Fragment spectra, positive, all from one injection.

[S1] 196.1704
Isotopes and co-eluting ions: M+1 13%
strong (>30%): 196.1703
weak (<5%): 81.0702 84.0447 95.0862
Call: Main product ions: 95.0862 C7H11+, 84.0447 C4H6NO+, 81.0702 C6H9+. Composition C12H22NO+; not identified further. Retention time: 9.0 min. Energy setting: 30.

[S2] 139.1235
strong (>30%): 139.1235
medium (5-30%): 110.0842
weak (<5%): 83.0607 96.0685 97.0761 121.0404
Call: Main product ions: 97.0761 C5H9N2+, 83.0607 C4H7N2+. Composition C8H15N2+; not identified further. Retention time: 9.0 min. Energy setting: 30.

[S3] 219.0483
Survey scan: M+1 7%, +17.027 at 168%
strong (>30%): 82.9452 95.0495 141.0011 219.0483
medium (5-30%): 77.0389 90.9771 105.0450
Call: Peaks explained: 141.0011 C6H5O2S+, 95.0495 C6H7O+, 77.0389 C6H5+. C12H10O2S, seen as [M+H]+; assigned to Diphenylsulfone, O=S(=O)(c1ccccc1)c1ccccc1. Likely class: Benzene and substituted derivatives. Retention time: 9.0 min. Energy setting: 30.
Chance of each structure for C12H10O2S [M+H]+: Diphenylsulfone, O=S(=O)(c1ccccc1)c1ccccc1, p=91%; other, p=9%

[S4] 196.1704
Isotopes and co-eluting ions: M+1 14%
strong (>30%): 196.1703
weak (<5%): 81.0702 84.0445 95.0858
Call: Fragments: 95.0858 C7H11+, 84.0445 C4H6NO+. Composition C12H22NO+; not identified further. Retention time: 9.0 min. Energy setting: 30.

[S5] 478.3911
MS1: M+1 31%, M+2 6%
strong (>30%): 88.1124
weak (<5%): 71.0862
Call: Composition C29H52NO4+; not identified further. Retention time: 9.1 min. Energy setting: 30.

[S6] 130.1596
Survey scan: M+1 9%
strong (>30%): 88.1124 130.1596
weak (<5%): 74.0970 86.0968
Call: Composition C8H20N+; not identified further. Likely class: Organonitrogen compounds. Retention time: 9.0 min. Energy setting: 30.

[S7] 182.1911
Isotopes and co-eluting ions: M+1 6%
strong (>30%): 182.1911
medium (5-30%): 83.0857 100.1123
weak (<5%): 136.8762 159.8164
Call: Main product ions: 100.1123 C6H14N+, 83.0857 C6H11+. Composition C12H24N+; not identified further. Retention time: 9.1 min. Energy setting: 30.

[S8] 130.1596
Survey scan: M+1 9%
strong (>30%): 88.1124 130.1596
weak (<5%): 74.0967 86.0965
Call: Peaks explained: 88.1124 C5H14N+, 74.0967 C4H12N+. Composition C8H20N+; not identified further. Retention time: 9.0 min. Energy setting: 30.

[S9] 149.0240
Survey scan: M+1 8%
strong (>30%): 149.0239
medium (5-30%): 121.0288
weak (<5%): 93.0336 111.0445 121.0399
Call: Peaks explained: 121.0288 C7H5O2+, 93.0336 C6H5O+. Composition C8H5O3+; not identified further. Possibly formed in the source. Retention time: 9.1 min. Energy setting: 30.

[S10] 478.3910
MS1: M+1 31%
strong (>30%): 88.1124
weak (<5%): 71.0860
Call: Composition C29H52NO4+; not identified further. Likely class: Steroids and steroid derivatives. Retention time: 9.0 min. Energy setting: 30.

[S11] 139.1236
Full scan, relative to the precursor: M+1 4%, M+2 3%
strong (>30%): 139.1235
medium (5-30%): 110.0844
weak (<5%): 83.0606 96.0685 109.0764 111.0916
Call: Fragment formulas: 109.0764 C6H9N2+, 83.0606 C4H7N2+. Composition C8H15N2+; not identified further. Retention time: 9.1 min. Energy setting: 30.
Chance of each structure: C4mim, CCCCn1cc[n+](C)c1 as [M]+, p=20%; 5-butan-2-yl-2-methyl-1H-imidazole, CCC(C)c1cnc(C)[nH]1 as [M+H]+, p=9%; 5-butan-2-yl-1-methylimidazole, CCC(C)c1cncn1C as [M+H]+, p=5%; other, p=66%

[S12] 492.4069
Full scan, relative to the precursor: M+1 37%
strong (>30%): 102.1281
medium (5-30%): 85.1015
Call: Best ion formula, uncertain: C30H54NO4+. Retention time: 9.1 min. Energy setting: 30.

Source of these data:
Organism: Homo sapiens
MS platform: Thermo Q Exactive Plus Orbitrap
Time: time point 9
Material: jejunum lumen supernatant
Method: CSH, positive mode
Sample metadata: factor: Time point 9
Study: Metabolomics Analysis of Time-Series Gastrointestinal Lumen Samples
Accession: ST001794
